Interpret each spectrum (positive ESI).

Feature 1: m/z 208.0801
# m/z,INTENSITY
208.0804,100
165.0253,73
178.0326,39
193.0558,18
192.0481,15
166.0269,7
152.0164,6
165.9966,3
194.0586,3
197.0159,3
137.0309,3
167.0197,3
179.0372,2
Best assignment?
Ion C11H14NOS+, likely [M+H]+ of C11H13NOS; structure open. (p = 0.96). RT 308 s.
Peak formulas, by exact mass: 208.0804 = C11H14NOS+ precursor | 193.0558 = C10H11NOS+• | 192.0481 = C10H10NOS+ | 178.0326 = C9H8NOS+ | 165.0253 = C8H7NOS+• | 152.0164 = C7H6NOS+

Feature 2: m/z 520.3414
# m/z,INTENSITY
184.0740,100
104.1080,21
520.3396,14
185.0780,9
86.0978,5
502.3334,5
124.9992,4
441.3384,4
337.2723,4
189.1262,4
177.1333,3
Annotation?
lysophosphatidylcholine; LPC 18:2; C26H50NO7P; [M+H]+. The chain is known only by its carbons and double bonds. RT 378 s.
Peak formulas, by exact mass: 520.3396 = C26H51NO7P+ precursor | 502.3334 = C26H49NO6P+ | 184.0740 = C5H15NO4P+ | 124.9992 = C2H6O4P+ | 104.1080 = C5H14NO+

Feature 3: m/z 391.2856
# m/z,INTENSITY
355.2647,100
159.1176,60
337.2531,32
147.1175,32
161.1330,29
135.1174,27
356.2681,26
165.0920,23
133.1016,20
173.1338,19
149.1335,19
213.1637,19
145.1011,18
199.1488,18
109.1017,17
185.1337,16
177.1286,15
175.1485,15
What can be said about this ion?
Ion C24H39O4+, likely [M+H]+ of C24H38O4; structure open. (p = 0.81). RT 291 s.
Peak formulas, by exact mass: 355.2647 = C24H35O2+ | 337.2531 = C24H33O+ | 213.1637 = C16H21+ | 199.1488 = C15H19+ | 185.1337 = C14H17+ | 177.1286 = C12H17O+ | 175.1485 = C13H19+ | 173.1338 = C13H17+ | 165.0920 = C10H13O2+ | 161.1330 = C12H17+ | 159.1176 = C12H15+ | 149.1335 = C11H17+ | 147.1175 = C11H15+ | 145.1011 = C11H13+ | 135.1174 = C10H15+ | 133.1016 = C10H13+ | 109.1017 = C8H13+
Structure candidates, most likely first: CC(CCC(=O)O)C1CCC2C3CC(=O)C4CC(O)CCC4(C)C3CCC12C as [M+H]+: 16% | 3beta,7beta-Dihydroxychol-5-en-24-oic Acid, CC(CCC(=O)O)C1CCC2C3C(O)C=C4CC(O)CCC4(C)C3CCC12C as [M+H]+: 6% | Muricholic acid, CC(CCC(=O)O)C1CCC2C3C(O)C(O)C4CC(O)CCC4(C)C3CCC12C as [M+H-H2O]+: 4% | 12alpha-hydroxy-3-oxo-5beta-cholan-24-oate, CC(CCC(=O)O)C1CCC2C3CCC4CC(=O)CCC4(C)C3CC(O)C12C as [M+H]+: 4% | not listed: 70%

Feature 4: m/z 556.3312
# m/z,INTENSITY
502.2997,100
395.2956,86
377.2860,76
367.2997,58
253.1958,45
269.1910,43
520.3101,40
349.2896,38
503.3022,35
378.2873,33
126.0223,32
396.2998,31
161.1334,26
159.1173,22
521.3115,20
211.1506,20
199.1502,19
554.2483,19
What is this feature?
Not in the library, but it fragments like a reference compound (CC(C=CC(=O)NCCS(=O)(=O)O)C1CCC2C3C(O)C(O)C4CC(O)CCC4(C)C3CCC12C) offset by +42.0470 = +C3H6. That gives C29H49NO7S ([M+H]+). The formula is firmer than the structure. RT 277 s.
Peak formulas, by exact mass: 520.3101 = C29H46NO5S+ | 502.2997 = C29H44NO4S+ | 395.2956 = C27H39O2+ | 367.2997 = C26H39O+ | 349.2896 = C26H37+ | 269.1910 = C19H25O+ | 253.1958 = C19H25+ | 211.1506 = C13H23S+ | 161.1334 = C12H17+ | 159.1173 = C12H15+ | 126.0223 = C2H8NO3S+

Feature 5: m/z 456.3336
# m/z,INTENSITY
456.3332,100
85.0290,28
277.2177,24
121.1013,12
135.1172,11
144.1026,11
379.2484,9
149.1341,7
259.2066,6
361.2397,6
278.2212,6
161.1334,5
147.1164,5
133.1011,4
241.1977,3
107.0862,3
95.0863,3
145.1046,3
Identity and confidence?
Level 3: CAR 18:2;O2 | C25H45NO6 | [M+H]+. RT 330 s.
Peak formulas, by exact mass: 456.3332 = C25H46NO6+ precursor | 379.2484 = C22H35O5+ | 361.2397 = C22H33O4+ | 277.2177 = C18H29O2+ | 161.1334 = C12H17+ | 147.1164 = C11H15+ | 144.1026 = C7H14NO2+ | 135.1172 = C10H15+ | 133.1011 = C10H13+ | 121.1013 = C9H13+ | 107.0862 = C8H11+ | 95.0863 = C7H11+ | 85.0290 = C4H5O2+

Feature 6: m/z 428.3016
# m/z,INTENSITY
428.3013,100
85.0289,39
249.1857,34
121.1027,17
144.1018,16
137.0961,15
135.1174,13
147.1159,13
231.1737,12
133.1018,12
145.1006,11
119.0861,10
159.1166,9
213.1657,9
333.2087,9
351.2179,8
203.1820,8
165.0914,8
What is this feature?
Level 3: CAR 16:2;O2 | C23H41NO6 | [M+H]+. The places of the oxygens and of any double bond are not determined. RT 299 s.
Peak formulas, by exact mass: 428.3013 = C23H42NO6+ precursor | 351.2179 = C20H31O5+ | 333.2087 = C20H29O4+ | 249.1857 = C16H25O2+ | 231.1737 = C16H23O+ | 213.1657 = C16H21+ | 165.0914 = C10H13O2+ | 159.1166 = C12H15+ | 145.1006 = C11H13+ | 144.1018 = C7H14NO2+ | 137.0961 = C9H13O+ | 135.1174 = C10H15+ | 133.1018 = C10H13+ | 119.0861 = C9H11+ | 85.0289 = C4H5O2+

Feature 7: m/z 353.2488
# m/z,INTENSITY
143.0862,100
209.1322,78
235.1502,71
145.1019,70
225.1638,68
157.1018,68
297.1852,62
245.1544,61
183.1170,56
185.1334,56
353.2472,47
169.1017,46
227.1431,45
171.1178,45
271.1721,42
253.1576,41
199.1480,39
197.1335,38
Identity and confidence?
The ion is C24H33O2+. Class: Steroids and steroid derivatives. (p = 1.00). RT 294 s.
Peak formulas, by exact mass: 353.2472 = C24H33O2+ precursor | 297.1852 = C20H25O2+ | 245.1544 = C16H21O2+ | 235.1502 = C18H19+ | 227.1431 = C16H19O+ | 225.1638 = C17H21+ | 209.1322 = C16H17+ | 199.1480 = C15H19+ | 197.1335 = C15H17+ | 185.1334 = C14H17+ | 183.1170 = C14H15+ | 171.1178 = C13H15+ | 169.1017 = C13H13+ | 157.1018 = C12H13+ | 145.1019 = C11H13+ | 143.0862 = C11H11+

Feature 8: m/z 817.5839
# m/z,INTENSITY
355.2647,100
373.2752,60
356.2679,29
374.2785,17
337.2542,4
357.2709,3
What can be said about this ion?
The ion is C48H81O10+. Class: Steroids and steroid derivatives. (p = 1.00). RT 313 s.
Peak formulas, by exact mass: 373.2752 = C24H37O3+ | 355.2647 = C24H35O2+ | 337.2542 = C24H33O+
Structure candidates for C24H40O5 [2M+H]+, most likely first: cholic acid, CC(CCC(=O)O)C1CCC2C3C(O)CC4CC(O)CCC4(C)C3CC(O)C12C: 30% | not listed: 70%

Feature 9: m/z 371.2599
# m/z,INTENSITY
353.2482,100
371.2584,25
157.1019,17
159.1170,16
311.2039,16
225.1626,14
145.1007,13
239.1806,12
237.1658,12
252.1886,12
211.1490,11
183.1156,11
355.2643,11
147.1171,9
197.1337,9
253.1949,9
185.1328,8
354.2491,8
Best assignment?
The ion is C24H35O3+. (p = 1.00). RT 301 s.
Peak formulas, by exact mass: 371.2584 = C24H35O3+ precursor | 353.2482 = C24H33O2+ | 253.1949 = C19H25+ | 252.1886 = C19H24+• | 239.1806 = C18H23+ | 237.1658 = C18H21+ | 211.1490 = C16H19+ | 197.1337 = C15H17+ | 185.1328 = C14H17+ | 159.1170 = C12H15+ | 157.1019 = C12H13+ | 147.1171 = C11H15+ | 145.1007 = C11H13+

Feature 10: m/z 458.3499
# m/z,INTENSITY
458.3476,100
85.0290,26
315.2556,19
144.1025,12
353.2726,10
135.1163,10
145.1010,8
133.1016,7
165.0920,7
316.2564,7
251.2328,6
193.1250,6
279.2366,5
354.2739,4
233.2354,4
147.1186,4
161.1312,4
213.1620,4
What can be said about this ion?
Level 3: CAR 18:1;O2 | C25H47NO6 | [M+H]+. Only the carbons, unsaturation and extra oxygens of the chain are known. RT 347 s.
Peak formulas, by exact mass: 458.3476 = C25H48NO6+ precursor | 353.2726 = C24H35NO+• | 315.2556 = C18H35O4+ | 165.0920 = C10H13O2+ | 145.1010 = C11H13+ | 144.1025 = C7H14NO2+ | 135.1163 = C10H15+ | 133.1016 = C10H13+ | 85.0290 = C4H5O2+

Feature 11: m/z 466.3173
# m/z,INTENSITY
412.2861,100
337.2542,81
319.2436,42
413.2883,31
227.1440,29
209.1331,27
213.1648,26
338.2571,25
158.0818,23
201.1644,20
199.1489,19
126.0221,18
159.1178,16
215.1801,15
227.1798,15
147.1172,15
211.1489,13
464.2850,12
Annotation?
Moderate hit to glycocholic acid, CC(CCC(=O)NCC(=O)O)C1CCC2C3C(O)CC4CC(O)CCC4(C)C3CC(O)C12C; C26H43NO6 as [M+H]+. The formula is firmer than the structure. Alternative with the same formula: glycohyocholic acid (CC(CCC(=O)NCC(=O)O)C1CCC2C3C(O)C(O)C4CC(O)CCC4(C)C3CCC12C). RT 286 s.
Peak formulas, by exact mass: 412.2861 = C26H38NO3+ | 337.2542 = C24H33O+ | 319.2436 = C24H31+ | 227.1798 = C17H23+ | 227.1440 = C16H19O+ | 213.1648 = C16H21+ | 211.1489 = C16H19+ | 209.1331 = C16H17+ | 201.1644 = C15H21+ | 199.1489 = C15H19+ | 159.1178 = C12H15+ | 158.0818 = C7H12NO3+ | 147.1172 = C11H15+

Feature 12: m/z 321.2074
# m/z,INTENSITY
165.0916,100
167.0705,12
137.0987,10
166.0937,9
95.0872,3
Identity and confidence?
[M+H]+ of C19H28O4. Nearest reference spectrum 5'-Carboxy-alpha-chromanol, Cc1c(C)c2c(c(C)c1O)CCC(C)(CCCC(C)C(=O)O)O2; the fit is partial, so an isomer is as likely. RT 281 s.
Peak formulas, by exact mass: 165.0916 = C10H13O2+

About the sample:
Organism or sample type: Mus musculus
Instrument: impact
Run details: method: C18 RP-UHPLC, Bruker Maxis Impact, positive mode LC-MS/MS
